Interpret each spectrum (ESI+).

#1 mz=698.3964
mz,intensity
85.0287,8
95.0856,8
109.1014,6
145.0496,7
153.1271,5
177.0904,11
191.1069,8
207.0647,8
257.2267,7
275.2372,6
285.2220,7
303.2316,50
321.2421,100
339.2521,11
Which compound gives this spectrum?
Ion C32H60NO15+, likely [M+NH4]+ of C32H56O15; structure open. It comes off at 5.1 min.
Fragment ions: 339.2521 C20H35O4+ | 321.2421 C20H33O3+ | 303.2316 C20H31O2+ | 285.2220 C20H29O+ | 275.2372 C19H31O+ | 257.2267 C19H29+ | 207.0647 C11H11O4+ | 191.1069 C12H15O2+ | 177.0904 C11H13O2+ | 153.1271 C10H17O+ | 145.0496 C6H9O4+ | 109.1014 C8H13+ | 95.0856 C7H11+ | 85.0287 C4H5O2+

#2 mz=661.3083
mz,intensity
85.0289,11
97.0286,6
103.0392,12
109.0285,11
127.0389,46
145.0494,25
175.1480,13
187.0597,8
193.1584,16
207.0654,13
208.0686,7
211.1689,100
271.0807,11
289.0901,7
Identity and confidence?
Ion formula C31H49O15+; adduct and structure open. It comes off at 5.6 min.
Fragment ions: 271.0807 C12H15O7+ | 211.1689 C13H23O2+ | 207.0654 C11H11O4+ | 193.1584 C13H21O+ | 187.0597 C8H11O5+ | 175.1480 C13H19+ | 145.0494 C6H9O4+ | 127.0389 C6H7O3+ | 109.0285 C6H5O2+ | 103.0392 C4H7O3+ | 97.0286 C5H5O2+ | 85.0289 C4H5O2+

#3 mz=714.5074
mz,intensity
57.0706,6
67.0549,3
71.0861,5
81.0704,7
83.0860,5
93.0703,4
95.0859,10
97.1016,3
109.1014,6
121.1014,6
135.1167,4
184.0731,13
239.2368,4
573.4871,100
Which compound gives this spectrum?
Ion formula C39H73NO8P+; adduct and structure open. Class: Glycerophospholipids. It comes off at 8.4 min.
Fragment ions: 573.4871 C37H65O4+ | 239.2368 C16H31O+ | 184.0731 C5H15NO4P+ | 121.1014 C9H13+ | 109.1014 C8H13+ | 95.0859 C7H11+ | 83.0860 C6H11+ | 81.0704 C6H9+ | 71.0861 C5H11+ | 57.0706 C4H9+

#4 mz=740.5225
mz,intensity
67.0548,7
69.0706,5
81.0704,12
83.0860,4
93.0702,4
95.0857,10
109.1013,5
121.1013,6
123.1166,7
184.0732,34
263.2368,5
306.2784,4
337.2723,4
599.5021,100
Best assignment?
Ion formula C41H75NO8P+; adduct and structure open. Class: Glycerophospholipids. It comes off at 8.5 min.
Fragment ions: 599.5021 C39H67O4+ | 263.2368 C18H31O+ | 184.0732 C5H15NO4P+ | 123.1166 C9H15+ | 121.1013 C9H13+ | 109.1013 C8H13+ | 95.0857 C7H11+ | 81.0704 C6H9+ | 69.0706 C5H9+ | 67.0548 C5H7+

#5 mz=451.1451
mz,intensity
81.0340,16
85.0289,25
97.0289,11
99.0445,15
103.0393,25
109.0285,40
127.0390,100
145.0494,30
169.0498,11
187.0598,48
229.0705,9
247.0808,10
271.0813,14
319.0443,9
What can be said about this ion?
Ion formula C18H27O13+; adduct and structure open. It comes off at 5.4 min.
Fragment ions: 319.0443 C15H11O8+ | 271.0813 C12H15O7+ | 247.0808 C10H15O7+ | 229.0705 C10H13O6+ | 187.0598 C8H11O5+ | 169.0498 C8H9O4+ | 145.0494 C6H9O4+ | 127.0390 C6H7O3+ | 109.0285 C6H5O2+ | 103.0393 C4H7O3+ | 99.0445 C5H7O2+ | 97.0289 C5H5O2+ | 85.0289 C4H5O2+ | 81.0340 C5H5O+

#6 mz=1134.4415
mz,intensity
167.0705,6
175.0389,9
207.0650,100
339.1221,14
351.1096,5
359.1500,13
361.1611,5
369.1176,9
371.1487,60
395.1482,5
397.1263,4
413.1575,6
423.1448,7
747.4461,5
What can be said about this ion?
No annotation. It comes off at 5.2 min.

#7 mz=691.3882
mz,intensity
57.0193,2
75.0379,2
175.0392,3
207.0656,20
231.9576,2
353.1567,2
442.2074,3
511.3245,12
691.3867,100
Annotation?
Ion C32H60NaO14+, likely [M+Na]+ of C32H60O14; structure open. This ion alone may not settle the call. It comes off at 5.1 min.
Fragment ions: 691.3867 C32H60NaO14+ (precursor) | 511.3245 C26H48NaO8+ | 353.1567 C16H26NaO7+ | 207.0656 C11H11O4+ | 175.0392 C10H7O3+

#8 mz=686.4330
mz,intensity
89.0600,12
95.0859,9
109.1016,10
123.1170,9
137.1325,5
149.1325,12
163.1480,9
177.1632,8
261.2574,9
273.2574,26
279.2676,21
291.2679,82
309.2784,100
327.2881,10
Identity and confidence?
Ion C32H64NO14+, likely [M+NH4]+ of C32H60O14; structure open. It comes off at 5.1 min.
Fragment ions: 309.2784 C20H37O2+ | 291.2679 C20H35O+ | 279.2676 C19H35O+ | 273.2574 C20H33+ | 261.2574 C19H33+ | 177.1632 C13H21+ | 163.1480 C12H19+ | 149.1325 C11H17+ | 137.1325 C10H17+ | 123.1170 C9H15+ | 109.1016 C8H13+ | 95.0859 C7H11+ | 89.0600 C4H9O2+

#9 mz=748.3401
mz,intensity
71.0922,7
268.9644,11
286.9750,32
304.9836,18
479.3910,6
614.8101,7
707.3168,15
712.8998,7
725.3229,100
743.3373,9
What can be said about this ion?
No confident match or formula. It comes off at 6.5 min.

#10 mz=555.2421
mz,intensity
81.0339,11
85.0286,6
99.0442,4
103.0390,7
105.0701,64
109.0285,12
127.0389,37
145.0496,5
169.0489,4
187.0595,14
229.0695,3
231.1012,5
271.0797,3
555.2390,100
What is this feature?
Ion formula C25H40NaO12+; adduct and structure open. This ion alone may not settle the call. It comes off at 5.4 min.
Fragment ions: 555.2390 C25H40NaO12+ (precursor) | 271.0797 C10H16NaO7+ | 231.1012 C14H15O3+ | 187.0595 C8H11O5+ | 169.0489 C8H9O4+ | 145.0496 C6H9O4+ | 127.0389 C6H7O3+ | 109.0285 C6H5O2+ | 105.0701 C8H9+ | 103.0390 C4H7O3+ | 99.0442 C5H7O2+ | 85.0286 C4H5O2+ | 81.0339 C5H5O+

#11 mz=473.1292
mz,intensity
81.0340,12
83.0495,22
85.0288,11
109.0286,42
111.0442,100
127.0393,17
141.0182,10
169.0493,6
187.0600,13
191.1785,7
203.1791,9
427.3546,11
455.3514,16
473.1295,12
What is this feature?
Best ion formula, uncertain: C20H25O13+. It comes off at 5.8 min.
Fragment ions: 473.1295 C20H25O13+ (precursor) | 187.0600 C8H11O5+ | 169.0493 C8H9O4+ | 141.0182 C6H5O4+ | 127.0393 C6H7O3+ | 111.0442 C6H7O2+ | 109.0286 C6H5O2+ | 85.0288 C4H5O2+ | 83.0495 C5H7O+ | 81.0340 C5H5O+

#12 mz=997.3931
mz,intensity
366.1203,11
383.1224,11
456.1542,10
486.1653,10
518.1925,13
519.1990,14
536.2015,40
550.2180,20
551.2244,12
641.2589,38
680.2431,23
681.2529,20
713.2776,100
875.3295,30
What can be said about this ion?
No annotation. It comes off at 4.9 min.

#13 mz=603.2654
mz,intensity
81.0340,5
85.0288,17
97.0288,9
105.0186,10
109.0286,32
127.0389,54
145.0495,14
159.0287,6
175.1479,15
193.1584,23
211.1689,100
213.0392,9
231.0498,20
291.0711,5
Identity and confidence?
Ion formula C28H43O14+; adduct and structure open. It comes off at 5.6 min.
Fragment ions: 291.0711 C11H15O9+ | 231.0498 C9H11O7+ | 213.0392 C9H9O6+ | 211.1689 C13H23O2+ | 193.1584 C13H21O+ | 175.1479 C13H19+ | 159.0287 C6H7O5+ | 145.0495 C6H9O4+ | 127.0389 C6H7O3+ | 109.0286 C6H5O2+ | 105.0186 C3H5O4+ | 97.0288 C5H5O2+ | 85.0288 C4H5O2+ | 81.0340 C5H5O+

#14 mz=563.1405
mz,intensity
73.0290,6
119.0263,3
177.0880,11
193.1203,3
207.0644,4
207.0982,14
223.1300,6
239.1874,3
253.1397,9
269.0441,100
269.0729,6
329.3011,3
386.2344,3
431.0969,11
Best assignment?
Unassigned. It comes off at 5.6 min.

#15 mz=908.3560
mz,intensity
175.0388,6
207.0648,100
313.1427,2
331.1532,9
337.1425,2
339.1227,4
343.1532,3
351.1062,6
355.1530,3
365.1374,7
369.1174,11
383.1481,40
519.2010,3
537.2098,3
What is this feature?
Unassigned. It comes off at 4.9 min.

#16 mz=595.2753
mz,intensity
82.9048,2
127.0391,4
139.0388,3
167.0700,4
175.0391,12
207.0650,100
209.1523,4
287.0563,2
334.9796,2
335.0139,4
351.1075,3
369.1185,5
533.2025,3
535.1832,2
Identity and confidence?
Ion formula C30H43O12+; adduct and structure open. It comes off at 5.3 min.
Fragment ions: 369.1185 C17H21O9+ | 207.0650 C11H11O4+ | 175.0391 C10H7O3+ | 167.0700 C9H11O3+ | 127.0391 C6H7O3+

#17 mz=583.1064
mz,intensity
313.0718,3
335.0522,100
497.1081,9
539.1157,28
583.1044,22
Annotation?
Ion C26H24NaO14+, likely [M+Na]+ of C26H24O14; structure open. It comes off at 5.6 min.
Fragment ions: 583.1044 C26H24NaO14+ (precursor) | 539.1157 C25H24NaO12+ (loss of CO2) | 497.1081 C25H21O11+ (loss of CH3NaO3) | 335.0522 C17H12NaO6+

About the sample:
Organism: Iris sibirica
MS platform: Orbitrap Fusion
Run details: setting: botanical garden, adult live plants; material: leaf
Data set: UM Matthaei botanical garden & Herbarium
Tags: Plant peptides
